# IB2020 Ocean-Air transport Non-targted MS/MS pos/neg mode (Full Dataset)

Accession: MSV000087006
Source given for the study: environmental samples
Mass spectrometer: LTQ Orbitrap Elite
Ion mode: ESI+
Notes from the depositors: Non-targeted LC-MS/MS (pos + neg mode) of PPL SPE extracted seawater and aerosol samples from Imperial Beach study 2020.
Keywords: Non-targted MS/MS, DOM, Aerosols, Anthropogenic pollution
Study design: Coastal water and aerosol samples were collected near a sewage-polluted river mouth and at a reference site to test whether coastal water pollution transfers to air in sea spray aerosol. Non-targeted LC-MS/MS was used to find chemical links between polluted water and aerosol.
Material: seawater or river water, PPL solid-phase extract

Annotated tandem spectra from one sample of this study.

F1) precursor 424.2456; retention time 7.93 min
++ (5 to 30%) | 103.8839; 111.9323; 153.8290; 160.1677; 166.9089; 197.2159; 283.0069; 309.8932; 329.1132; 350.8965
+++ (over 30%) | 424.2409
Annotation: No annotation.

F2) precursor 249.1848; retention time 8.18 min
+ (up to 5%) | 69.0694 [C5H9+]; 83.0851; 107.0851; 119.0847 [C9H11+]; 121.1006 [C9H13+]; 135.1163 [C10H15+]; 149.0951 [C10H13O+]; 149.1317 [C11H17+]; 151.1110 [C10H15O+ (C6H10O lost)]; 161.0956 [C11H13O+ (C5H12O lost)]; 161.1318 [C12H17+ (C4H8O2 lost)]; 165.0903 [C10H13O2+ (C6H12 lost)]; 165.1267 [C11H17O+ (C5H8O lost)]; 173.1316 [C13H17+ (C3H8O2 lost)]; 175.1115 [C12H15O+ (C4H10O lost)]; 175.1474 [C13H19+ (C3H6O2 lost)]; 181.1217 [C11H17O2+ (C5H8 lost)]; 187.1472 [C14H19+ (C2H6O2 lost)]; 189.1274 [C13H17O+ (C3H8O lost)]; 191.1422 [C13H19O+ (C3H6O lost)]; 203.1424 [C14H19O+ (C2H6O lost)]; 203.1789 [C15H23+ (CH2O2 lost)]; 205.1580 [C14H21O+ (C2H4O lost)]; 207.1372 [C13H19O2+ (C3H6 lost)]; 207.1736 [C14H23O+ (C2H2O lost)]; 213.1634 [C16H21+ (2 H2O lost)]; 221.1893 [C15H25O+ (CO lost)]; 231.1382
++ (5 to 30%) | 133.1006 [C10H13+]; 147.1161 [C11H15+]; 167.1060 [C10H15O2+ (C6H10 lost)]; 179.1058 [C11H15O2+ (C5H10 lost)]; 189.1630 [C14H21+ (C2H4O2 lost)]; 193.1216 [C12H17O2+ (C4H8 lost)]
+++ (over 30%) | 231.1734 [C16H23O+ (H2O lost)]; 249.1836 [C16H25O2+ precursor]
Annotation: Likely formula C16H24O2 ([M+H]+, ion C16H25O2+). Confidence 0.91.

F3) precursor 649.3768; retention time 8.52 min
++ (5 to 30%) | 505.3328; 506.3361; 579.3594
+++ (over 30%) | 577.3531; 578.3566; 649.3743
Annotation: Unassigned.

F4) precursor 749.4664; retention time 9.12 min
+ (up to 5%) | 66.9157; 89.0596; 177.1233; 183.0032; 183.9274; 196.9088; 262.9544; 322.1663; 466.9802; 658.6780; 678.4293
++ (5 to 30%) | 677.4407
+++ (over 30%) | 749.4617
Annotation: Unknown.

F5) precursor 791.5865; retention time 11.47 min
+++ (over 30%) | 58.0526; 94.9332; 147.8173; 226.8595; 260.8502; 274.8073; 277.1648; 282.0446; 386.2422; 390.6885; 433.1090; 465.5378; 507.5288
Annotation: Not annotated.
